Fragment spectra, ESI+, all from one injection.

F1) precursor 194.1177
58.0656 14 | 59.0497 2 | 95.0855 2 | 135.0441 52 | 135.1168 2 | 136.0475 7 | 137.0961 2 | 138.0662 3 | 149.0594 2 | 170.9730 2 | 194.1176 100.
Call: Ion formula C11H16NO2+; adduct and structure open. It comes off at 2.8 min.
Annotated peaks: 58.0656 C3H8N+; 59.0497 C3H7O+; 135.0441 C8H7O2+; 135.1168 C10H15+; 194.1176 C11H16NO2+ (precursor)
Ranked candidates for C11H16NO2 [M]+: (4-carboxyphenyl)methyl-trimethylazanium, C[N+](C)(C)Cc1ccc(C(=O)O)cc1, p=0.30; not listed, p=0.70

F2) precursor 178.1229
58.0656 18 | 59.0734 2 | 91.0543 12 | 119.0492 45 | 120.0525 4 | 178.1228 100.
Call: Ion formula C11H16NO+; adduct and structure open. Likely class: Benzene and substituted derivatives. It comes off at 2.8 min.
Annotated peaks: 58.0656 C3H8N+; 91.0543 C7H7+; 119.0492 C8H7O+; 178.1228 C11H16NO+ (precursor)
Ranked candidates for C11H16NO [M]+: (3-formylphenyl)methyl-trimethylazanium, C[N+](C)(C)Cc1cccc(C=O)c1, p=0.18; (2-formylphenyl)methyl-trimethylazanium, C[N+](C)(C)Cc1ccccc1C=O, p=0.18; trimethyl(phenacyl)azanium, C[N+](C)(C)CC(=O)c1ccccc1, p=0.16; (4-formylphenyl)methyl-trimethylazanium, C[N+](C)(C)Cc1ccc(C=O)cc1, p=0.04; not listed, p=0.44

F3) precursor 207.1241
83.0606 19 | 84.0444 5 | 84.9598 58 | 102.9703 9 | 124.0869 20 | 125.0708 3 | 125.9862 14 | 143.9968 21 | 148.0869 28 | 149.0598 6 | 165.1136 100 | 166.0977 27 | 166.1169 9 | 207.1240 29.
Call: Ion formula C10H15N4O+; adduct and structure open. It comes off at 2.9 min.
Annotated peaks: 83.0606 C4H7N2+; 84.0444 C4H6NO+; 124.0869 C6H10N3+; 148.0869 C8H10N3+; 165.1136 C8H13N4+; 166.0977 C8H12N3O+; 207.1240 C10H15N4O+ (precursor)

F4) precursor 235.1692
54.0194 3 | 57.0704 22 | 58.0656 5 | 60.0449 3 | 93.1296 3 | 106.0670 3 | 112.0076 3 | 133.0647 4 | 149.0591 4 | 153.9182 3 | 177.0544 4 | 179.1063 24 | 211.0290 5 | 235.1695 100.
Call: C15H23O2+; most likely C15H22O2 as [M+H]+. No structure assigned. It comes off at 2.9 min.
Annotated peaks: 57.0704 C4H9+; 133.0647 C9H9O+; 149.0591 C9H9O2+; 179.1063 C11H15O2+; 235.1695 C15H23O2+ (precursor)
Ranked candidates for C15H22O2 [M+H]+: 3,5-Ditert-butyl-4-hydroxybenzaldehyde, CC(C)(C)c1cc(C=O)cc(C(C)(C)C)c1O, p=0.34; CCc1ccc(C(=O)OC(CC)C(C)C)cc1, p=0.15; not listed, p=0.51

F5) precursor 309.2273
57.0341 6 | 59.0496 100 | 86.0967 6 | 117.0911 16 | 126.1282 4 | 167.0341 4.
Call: C15H33O6+; most likely C15H32O6 as [M+H]+. No structure assigned. Likely class: Organooxygen compounds. It comes off at 2.9 min.
Annotated peaks: 57.0341 C3H5O+; 59.0496 C3H7O+; 117.0911 C6H13O2+
Ranked candidates for C15H32O6 [M+H]+: PPG (5), CC(O)COC(C)COC(C)COC(C)COC(C)CO, p=0.28; CC(O)COCC(C)OC(C)COCC(C)OC(C)CO, p=0.08; CC(O)COC(C)COCC(C)OCC(C)OCC(C)O, p=0.04; OCCCOCCCOCCCOCCCOCCCO, p=0.03; not listed, p=0.57

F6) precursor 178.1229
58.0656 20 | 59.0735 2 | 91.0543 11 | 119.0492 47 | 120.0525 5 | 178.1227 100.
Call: Ion formula C11H16NO+; adduct and structure open. Likely class: Benzene and substituted derivatives. It comes off at 3.0 min.
Annotated peaks: 58.0656 C3H8N+; 91.0543 C7H7+; 119.0492 C8H7O+; 178.1227 C11H16NO+ (precursor)
Ranked candidates for C11H16NO [M]+: (3-formylphenyl)methyl-trimethylazanium, C[N+](C)(C)Cc1cccc(C=O)c1, p=0.34; (2-formylphenyl)methyl-trimethylazanium, C[N+](C)(C)Cc1ccccc1C=O, p=0.27; trimethyl(phenacyl)azanium, C[N+](C)(C)CC(=O)c1ccccc1, p=0.16; (4-formylphenyl)methyl-trimethylazanium, C[N+](C)(C)Cc1ccc(C=O)cc1, p=0.04; not listed, p=0.19

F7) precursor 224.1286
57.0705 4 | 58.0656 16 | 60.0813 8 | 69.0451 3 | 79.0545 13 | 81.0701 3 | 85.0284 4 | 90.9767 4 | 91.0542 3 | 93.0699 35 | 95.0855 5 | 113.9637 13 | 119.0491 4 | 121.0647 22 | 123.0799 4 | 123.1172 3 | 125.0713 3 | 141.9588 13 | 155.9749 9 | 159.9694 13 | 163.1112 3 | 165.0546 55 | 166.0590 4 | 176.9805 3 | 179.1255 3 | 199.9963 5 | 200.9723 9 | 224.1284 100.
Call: Ion formula C12H18NO3+; adduct and structure open. It comes off at 3.0 min.
Annotated peaks: 57.0705 C4H9+; 58.0656 C3H8N+; 60.0813 C3H10N+; 79.0545 C6H7+; 81.0701 C6H9+; 85.0284 C4H5O2+; 91.0542 C7H7+; 93.0699 C7H9+; 95.0855 C7H11+; 119.0491 C8H7O+; 121.0647 C8H9O+; 123.0799 C8H11O+; 123.1172 C9H15+; 163.1112 C11H15O+; 165.0546 C9H9O3+; 224.1284 C12H18NO3+ (precursor)

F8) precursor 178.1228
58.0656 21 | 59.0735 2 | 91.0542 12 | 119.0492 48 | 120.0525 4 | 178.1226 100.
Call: Ion formula C11H16NO+; adduct and structure open. Likely class: Benzene and substituted derivatives. It comes off at 3.1 min.
Annotated peaks: 58.0656 C3H8N+; 91.0542 C7H7+; 119.0492 C8H7O+; 178.1226 C11H16NO+ (precursor)
Ranked candidates for C11H16NO [M]+: (3-formylphenyl)methyl-trimethylazanium, C[N+](C)(C)Cc1cccc(C=O)c1, p=0.34; (2-formylphenyl)methyl-trimethylazanium, C[N+](C)(C)Cc1ccccc1C=O, p=0.27; trimethyl(phenacyl)azanium, C[N+](C)(C)CC(=O)c1ccccc1, p=0.16; (4-formylphenyl)methyl-trimethylazanium, C[N+](C)(C)Cc1ccc(C=O)cc1, p=0.04; not listed, p=0.19

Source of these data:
Mass spectrometer: Q Exactive
Study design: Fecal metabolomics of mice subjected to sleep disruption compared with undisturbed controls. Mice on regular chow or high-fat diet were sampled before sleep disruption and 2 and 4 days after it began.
Run type: blank
Dataset: ONR MouseStudy
Accession: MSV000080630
